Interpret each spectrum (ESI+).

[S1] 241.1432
71.049 | 202 C4H7O+
95.049 | 154 C6H7O+
99.044 | 999 C5H7O2+
123.081 | 248 C8H11O+
135.081 | 145 C9H11O+
141.091 | 156 C8H13O2+
149.096 | 185 C10H13O+ loss of C3H8O3
163.112 | 141 C11H15O+ loss of C2H6O3
207.138 | 196
223.133 | 172 C13H19O3+ loss of H2O
Call: Likely formula C13H20O4 ([M+H]+, ion C13H21O4+). Estimated probability 0.83. Eluted at 152 s.

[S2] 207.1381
69.034 | 59 C4H5O+
99.044 | 55 C5H7O2+
107.086 | 169 C8H11+
119.086 | 82 C9H11+ loss of C4H8O2
121.101 | 74 C9H13+ loss of C4H6O2
123.081 | 155 C8H11O+ loss of C5H8O
149.096 | 999 C10H13O+ loss of C3H6O
150.099 | 117
165.128 | 69 C11H17O+ loss of C2H2O
207.138 | 517 C13H19O2+ precursor
Call: Composition C13H19O2+; not identified further. Estimated probability 1.00. Eluted at 147 s.

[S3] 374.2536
74.097 | 494
99.044 | 355 C5H7O2+
125.060 | 328 C7H9O2+
125.096 | 373 C8H13O+
137.060 | 373 C8H9O2+
153.091 | 329 C9H13O2+
209.118 | 996
253.086 | 347
293.175 | 999 C17H25O4+ loss of C2H11NO2
311.185 | 999 C17H27O5+ loss of C2H9NO
Call: Composition C19H36NO6+; not identified further. Estimated probability 0.92. Eluted at 186 s.

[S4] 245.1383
81.070 | 184 C6H9+
93.070 | 210 C7H9+
121.101 | 676 C9H13+
135.117 | 231 C10H15+
139.112 | 386 C9H15O+
145.101 | 180 C11H13+
163.112 | 477 C11H15O+ loss of CH6O4
185.117 | 196 C10H17O3+ loss of C2H4O2
227.128 | 456 C12H19O4+ loss of H2O
245.138 | 999 C12H21O5+ precursor
Call: Composition C12H21O5+; not identified further. Estimated probability 1.00. Eluted at 186 s.

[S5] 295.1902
95.086 | 999 C7H11+
99.044 | 534 C5H7O2+
107.086 | 619 C8H11+
109.065 | 577 C7H9O+
125.060 | 610 C7H9O2+
125.096 | 481 C8H13O+
135.081 | 868 C9H11O+
137.096 | 492 C9H13O+
153.091 | 578 C9H13O2+
159.117 | 545 C12H15+
Call: Composition C17H27O4+; not identified further. Estimated probability 1.00. Eluted at 182 s.

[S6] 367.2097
59.050 | 63 C3H7O+
93.070 | 48 C7H9+
99.044 | 95 C5H7O2+
107.086 | 62 C8H11+
109.065 | 56 C7H9O+
135.081 | 43 C9H11O+
165.091 | 47 C10H13O2+
183.102 | 61 C10H15O3+
349.200 | 73 C18H30NaO5+ loss of H2O
367.209 | 999 C18H32NaO6+ precursor
Call: Likely formula C18H32O6 ([M+Na]+, ion C18H32NaO6+). This ion alone may not settle the call. Estimated probability 0.91. Eluted at 186 s.

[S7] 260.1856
99.044 | 412 C5H7O2+
101.060 | 319 C5H9O2+
125.096 | 366 C8H13O+
127.076 | 398 C7H11O2+
149.096 | 999 C10H13O+
167.107 | 311 C10H15O2+ loss of C3H11NO2
179.107 | 225 C11H15O2+ loss of C2H11NO2
207.138 | 875 C13H19O2+ loss of 2 H2O + NH3
209.154 | 273
225.148 | 454 C13H21O3+ loss of H2O + NH3
Call: Composition C13H26NO4+; not identified further. Estimated probability 1.00. Eluted at 162 s.

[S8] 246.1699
95.085 | 187 C7H11+
123.081 | 98 C8H11O+
125.060 | 213 C7H9O2+
165.127 | 103 C11H17O+ loss of CH7NO3
175.112 | 61 C12H15O+ loss of H9NO3
183.138 | 60 C11H19O2+ loss of CH5NO2
193.123 | 414 C12H17O2+ loss of 2 H2O + NH3
194.126 | 58
211.133 | 999 C12H19O3+ loss of H2O + NH3
212.136 | 148
Call: Likely formula C12H20O4 ([M+NH4]+, ion C12H24NO4+). Estimated probability 0.95. Eluted at 166 s.

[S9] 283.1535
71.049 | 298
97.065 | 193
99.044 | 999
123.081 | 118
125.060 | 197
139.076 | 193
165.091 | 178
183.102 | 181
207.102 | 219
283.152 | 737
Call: No confident match or formula. Eluted at 179 s.

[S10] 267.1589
69.034 | 840 C4H5O+
99.044 | 839 C5H7O2+
101.060 | 369 C5H9O2+
123.081 | 374 C8H11O+
125.060 | 576 C7H9O2+
149.096 | 358 C10H13O+
209.117 | 697 C12H17O3+ loss of C3H6O
249.148 | 380 C15H21O3+ loss of H2O
251.127 | 347 C14H19O4+ loss of CH4
267.157 | 999 C15H23O4+ precursor
Call: Composition C15H23O4+; not identified further. Estimated probability 1.00. Eluted at 187 s.

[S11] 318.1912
71.049 | 224 C4H7O+
74.097 | 133
99.044 | 999 C5H7O2+
101.060 | 182 C5H9O2+
121.101 | 200 C9H13+
165.091 | 191 C10H13O2+
183.102 | 217 C10H15O3+
245.138 | 272 C12H21O5+ loss of C3H7NO
283.154 | 408 C15H23O5+ loss of H2O + NH3
301.164 | 131 C15H25O6+ loss of NH3
Call: Composition C15H28NO6+; not identified further. Estimated probability 0.99. Eluted at 179 s.

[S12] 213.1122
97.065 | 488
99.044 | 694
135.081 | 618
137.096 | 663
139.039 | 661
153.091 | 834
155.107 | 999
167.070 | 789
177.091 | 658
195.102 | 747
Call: Not annotated. Eluted at 145 s.

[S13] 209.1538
71.049 | 421 C4H7O+
85.065 | 482 C5H9O+
93.070 | 439 C7H9+
99.044 | 999 C5H7O2+
99.080 | 412 C6H11O+
123.081 | 830 C8H11O+ loss of C5H10O
125.096 | 983 C8H13O+ loss of C5H8O
133.101 | 764 C10H13+ loss of C3H8O2
151.112 | 568 C10H15O+ loss of C3H6O
153.091 | 656 C9H13O2+ loss of C4H8
Call: Composition C13H21O2+; not identified further. Estimated probability 1.00. Eluted at 157 s.

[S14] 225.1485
71.049 | 344 C4H7O+
99.044 | 999 C5H7O2+
109.101 | 396 C8H13+
119.086 | 252 C9H11+
123.081 | 949 C8H11O+
133.101 | 294 C10H13+ loss of C3H8O3
149.096 | 326 C10H13O+ loss of C3H8O2
151.112 | 363 C10H15O+ loss of C3H6O2
207.138 | 305 C13H19O2+ loss of H2O
209.154 | 365
Call: Composition C13H21O3+; not identified further. Estimated probability 1.00. Eluted at 155 s.

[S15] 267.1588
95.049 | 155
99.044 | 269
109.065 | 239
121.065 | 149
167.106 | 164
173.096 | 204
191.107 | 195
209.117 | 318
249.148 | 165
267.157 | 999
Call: Unknown. Eluted at 142 s.

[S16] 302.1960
99.044 | 184 C5H7O2+
167.107 | 239 C10H15O2+
189.128 | 128 C13H17O+
191.107 | 136 C12H15O2+
209.117 | 999 C12H17O3+ loss of C3H11NO2
210.121 | 137
231.138 | 166 C15H19O2+ loss of H9NO3
249.148 | 584 C15H21O3+ loss of 2 H2O + NH3
267.159 | 892 C15H23O4+ loss of H2O + NH3
268.162 | 160
Call: Likely formula C15H24O5 ([M+NH4]+, ion C15H28NO5+). Estimated probability 0.99. Eluted at 182 s.

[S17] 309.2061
93.070 | 539 C7H9+
99.044 | 999 C5H7O2+
107.086 | 852 C8H11+
109.065 | 616 C7H9O+
121.101 | 651 C9H13+
123.081 | 713 C8H11O+
125.096 | 815 C8H13O+
127.112 | 544 C8H15O+
135.081 | 652 C9H11O+
309.204 | 646 C18H29O4+ precursor
Call: Composition C18H29O4+; not identified further. Estimated probability 1.00. Eluted at 199 s.

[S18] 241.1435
95.086 | 182 C7H11+
97.065 | 999 C6H9O+
99.044 | 492 C5H7O2+
123.081 | 362 C8H11O+
125.096 | 198 C8H13O+
127.076 | 221 C7H11O2+
137.096 | 191 C9H13O+
141.091 | 390 C8H13O2+
143.107 | 233 C8H15O2+ loss of C5H6O2
207.138 | 497
Call: Composition C13H21O4+; not identified further. Estimated probability 0.95. Eluted at 178 s.

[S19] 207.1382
84.960 | 121
85.029 | 199 C4H5O2+
107.086 | 216 C8H11+
123.081 | 208 C8H11O+ loss of C5H8O
123.117 | 199 C9H15+ loss of C4H4O2
143.107 | 130 C8H15O2+ loss of C5H4
147.117 | 116 C11H15+ loss of C2H4O2
149.096 | 999 C10H13O+ loss of C3H6O
189.128 | 127 C13H17O+ loss of H2O
207.138 | 508 C13H19O2+ precursor
Call: Composition C13H19O2+; not identified further. Estimated probability 1.00. Eluted at 135 s.

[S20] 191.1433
105.070 | 407 C8H9+ loss of C5H10O
107.086 | 269 C8H11+ loss of C5H8O
119.086 | 264 C9H11+ loss of C4H8O
128.019 | 252
131.086 | 297 C10H11+ loss of C3H8O
133.101 | 999 C10H13+ loss of C3H6O
135.081 | 180 C9H11O+ loss of C4H8
147.117 | 502 C11H15+ loss of C2H4O
157.101 | 168 C12H13+ loss of CH6O
173.133 | 225 C13H17+ loss of H2O
Call: Composition C13H19O+; not identified further. Estimated probability 1.00. Eluted at 157 s.

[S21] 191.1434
93.070 | 69 C7H9+ loss of C6H10O
105.070 | 116 C8H9+ loss of C5H10O
128.020 | 272
131.086 | 206 C10H11+ loss of C3H8O
133.101 | 999 C10H13+ loss of C3H6O
134.105 | 107
135.081 | 219 C9H11O+ loss of C4H8
145.101 | 103 C11H13+ loss of C2H6O
173.133 | 289 C13H17+ loss of H2O
191.143 | 65 C13H19O+ precursor
Call: Composition C13H19O+; not identified further. Estimated probability 1.00. Eluted at 211 s.

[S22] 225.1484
99.044 | 430 C5H7O2+
109.101 | 375 C8H13+
121.101 | 300 C9H13+
123.081 | 304 C8H11O+
145.101 | 279 C11H13+ loss of C2H8O3
149.096 | 282 C10H13O+ loss of C3H8O2
163.112 | 327 C11H15O+ loss of C2H6O2
191.107 | 999 C12H15O2+ loss of CH6O
207.138 | 862 C13H19O2+ loss of H2O
209.117 | 358 C12H17O3+ loss of CH4
Call: Likely formula C13H20O3 ([M+H]+, ion C13H21O3+). Estimated probability 0.87. Eluted at 190 s.

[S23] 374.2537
59.050 | 399 C3H7O+
74.097 | 427
99.044 | 701 C5H7O2+
107.086 | 999 C8H11+
125.096 | 927 C8H13O+
143.107 | 819 C8H15O2+
155.107 | 382 C9H15O2+
211.133 | 381 C12H19O3+
293.175 | 874 C17H25O4+ loss of C2H11NO2
311.185 | 513 C17H27O5+ loss of C2H9NO
Call: Composition C19H36NO6+; not identified further. Estimated probability 0.93. Eluted at 196 s.

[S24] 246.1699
95.049 | 554 C6H7O+
99.044 | 999 C5H7O2+
109.065 | 382 C7H9O+
135.081 | 242 C9H11O+
151.112 | 294 C10H15O+ loss of C2H9NO3
153.091 | 703 C9H13O2+ loss of C3H11NO2
167.107 | 192 C10H15O2+ loss of C2H9NO2
169.122 | 388 C10H17O2+ loss of C2H7NO2
193.123 | 208 C12H17O2+ loss of 2 H2O + NH3
211.133 | 810 C12H19O3+ loss of H2O + NH3
Call: Composition C12H24NO4+; not identified further. Estimated probability 1.00. Eluted at 139 s.

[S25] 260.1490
99.044 | 592 C5H7O2+
109.065 | 688 C7H9O+
125.096 | 676 C8H13O+
165.091 | 605 C10H13O2+ loss of C2H9NO3
167.107 | 938 C10H15O2+ loss of C2H7NO3
189.091 | 552 C12H13O2+ loss of H9NO3
207.102 | 845 C12H15O3+ loss of 2 H2O + NH3
207.138 | 742
225.112 | 801 C12H17O4+ loss of H2O + NH3
243.123 | 999 C12H19O5+ loss of NH3
Call: Composition C12H22NO5+; not identified further. Estimated probability 1.00. Eluted at 152 s.

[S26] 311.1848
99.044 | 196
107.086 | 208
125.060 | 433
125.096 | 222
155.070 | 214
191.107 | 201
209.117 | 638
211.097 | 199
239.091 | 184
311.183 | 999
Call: Unknown. Eluted at 181 s.

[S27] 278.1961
59.050 | 999 C3H7O+
60.053 | 46
71.049 | 111 C4H7O+
81.070 | 42 C6H9+
85.065 | 59 C5H9O+
97.101 | 51 C7H13+
107.086 | 154 C8H11+
125.096 | 250 C8H13O+
143.107 | 296 C8H15O2+
243.159 | 177 C13H23O4+ loss of H2O + NH3
Call: Likely formula C13H24O5 ([M+NH4]+, ion C13H28NO5+). Estimated probability 0.98. Eluted at 167 s.

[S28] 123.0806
67.055 | 515 C5H7+ loss of C3H4O
79.018 | 164 C5H3O+ loss of C3H8
79.054 | 953 C6H7+ loss of C2H4O
81.070 | 448 C6H9+ loss of C2H2O
88.023 | 115
95.049 | 169 C6H7O+ loss of C2H4
95.086 | 864 C7H11+ loss of CO
105.070 | 328 C8H9+ loss of H2O
107.086 | 145
123.081 | 999 C8H11O+ precursor
Call: Composition C8H11O+; not identified further. Estimated probability 1.00. Eluted at 145 s.

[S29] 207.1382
71.049 | 94 C4H7O+
84.960 | 117
99.044 | 247 C5H7O2+
107.086 | 158 C8H11+
123.081 | 170 C8H11O+ loss of C5H8O
147.117 | 94 C11H15+ loss of C2H4O2
149.096 | 917 C10H13O+ loss of C3H6O
150.099 | 93
189.128 | 140 C13H17O+ loss of H2O
207.138 | 999 C13H19O2+ precursor
Call: Composition C13H19O2+; not identified further. Estimated probability 1.00. Eluted at 177 s.

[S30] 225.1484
71.049 | 131 C4H7O+
99.044 | 226 C5H7O2+
109.101 | 71 C8H13+
137.096 | 272 C9H13O+ loss of C4H8O2
149.096 | 175 C10H13O+ loss of C3H8O2
165.127 | 63 C11H17O+ loss of C2H4O2
189.128 | 124 C13H17O+ loss of 2 H2O
207.138 | 999 C13H19O2+ loss of H2O
208.141 | 143
225.148 | 60 C13H21O3+ precursor
Call: Composition C13H21O3+; not identified further. Estimated probability 1.00. Eluted at 178 s.

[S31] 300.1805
99.044 | 576 C5H7O2+
107.049 | 638 C7H7O+
109.065 | 216 C7H9O+
121.101 | 384 C9H13+
123.044 | 221 C7H7O2+
125.096 | 232 C8H13O+
137.097 | 212 C9H13O+
183.102 | 343 C10H15O3+
247.133 | 398 C15H19O3+ loss of 2 H2O + NH3
265.143 | 999 C15H21O4+ loss of H2O + NH3
Call: Composition C15H26NO5+; not identified further. Estimated probability 1.00. Eluted at 205 s.

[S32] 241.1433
59.050 | 273 C3H7O+
71.049 | 132 C4H7O+
83.049 | 42 C5H7O+
99.044 | 999 C5H7O2+
100.047 | 54
107.086 | 334 C8H11+
125.096 | 386 C8H13O+
126.100 | 31
143.107 | 76 C8H15O2+ loss of C5H6O2
149.096 | 33
Call: Composition C13H21O4+; not identified further. Estimated probability 0.99. Eluted at 162 s.

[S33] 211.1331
71.049 | 124 C4H7O+
93.070 | 95 C7H9+
95.049 | 492 C6H7O+
99.044 | 999 C5H7O2+
109.065 | 252 C7H9O+
133.101 | 88 C10H13+ loss of C2H6O3
135.081 | 169 C9H11O+ loss of C3H8O2
151.112 | 110 C10H15O+ loss of C2H4O2
153.091 | 207 C9H13O2+ loss of C3H6O
169.122 | 220 C10H17O2+ loss of C2H2O
Call: Composition C12H19O3+; not identified further. Estimated probability 1.00. Eluted at 138 s.

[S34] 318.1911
74.097 | 487
99.044 | 363 C5H7O2+
111.081 | 999 C7H11O+
155.107 | 287 C9H15O2+
223.133 | 267 C13H19O3+ loss of C2H9NO3
237.148 | 263 C14H21O3+ loss of CH7NO3
239.164 | 347 C14H23O3+ loss of CH5NO3
257.174 | 333 C14H25O4+ loss of CH3NO2
265.143 | 445 C15H21O4+ loss of 2 H2O + NH3
283.154 | 392 C15H23O5+ loss of H2O + NH3
Call: Composition C15H28NO6+; not identified further. Estimated probability 0.99. Eluted at 154 s.

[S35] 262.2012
109.101 | 220 C8H13+
123.081 | 504 C8H11O+
127.112 | 318 C8H15O+
133.101 | 227 C10H13+
151.112 | 295 C10H15O+
173.133 | 163 C13H17+ loss of H11NO4
191.143 | 255 C13H19O+ loss of H9NO3
209.154 | 999 C13H21O2+ loss of 2 H2O + NH3
210.157 | 177
227.164 | 184 C13H23O3+ loss of H2O + NH3
Call: Likely formula C13H24O4 ([M+NH4]+, ion C13H28NO4+). Estimated probability 0.96. Eluted at 155 s.
Structure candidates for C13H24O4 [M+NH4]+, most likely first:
  CC(=O)CCC(O)C1(C)CCC(C(C)(C)O)O1 (0.11)
  other (0.89)

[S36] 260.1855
59.050 | 234 C3H7O+
101.060 | 194 C5H9O2+
111.081 | 260 C7H11O+
139.076 | 173 C8H11O2+
143.107 | 284 C8H15O2+
179.143 | 168 C12H19O+ loss of CH7NO3
207.138 | 569 C13H19O2+ loss of 2 H2O + NH3
225.149 | 999 C13H21O3+ loss of H2O + NH3
226.152 | 155
243.159 | 223 C13H23O4+ loss of NH3
Call: Composition C13H26NO4+; not identified further. Estimated probability 1.00. Eluted at 198 s.

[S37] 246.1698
83.086 | 858 C6H11+
99.044 | 382 C5H7O2+
133.101 | 214 C10H13+
153.091 | 559 C9H13O2+ loss of C3H11NO2
165.091 | 216 C10H13O2+ loss of C2H11NO2
169.086 | 397 C9H13O3+ loss of C3H11NO
183.102 | 284 C10H15O3+ loss of C2H9NO
193.123 | 467 C12H17O2+ loss of 2 H2O + NH3
211.133 | 999 C12H19O3+ loss of H2O + NH3
229.107 | 244
Call: Composition C12H24NO4+; not identified further. Estimated probability 1.00. Eluted at 150 s.

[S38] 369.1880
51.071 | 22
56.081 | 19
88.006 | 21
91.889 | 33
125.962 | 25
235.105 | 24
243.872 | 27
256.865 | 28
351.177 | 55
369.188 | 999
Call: Unknown. Eluted at 146 s.

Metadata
Source: Homo sapiens
Mass spectrometer: Q Exactive
Study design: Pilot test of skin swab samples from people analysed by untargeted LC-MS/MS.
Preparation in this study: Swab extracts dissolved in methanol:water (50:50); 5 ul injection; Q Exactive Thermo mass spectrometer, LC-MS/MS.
Material: skin swab
Method: Q Exactive, LC-MS/MS
Extract: methanol:water (50:50)
Data set: CMI Loreal pilot swab samples test
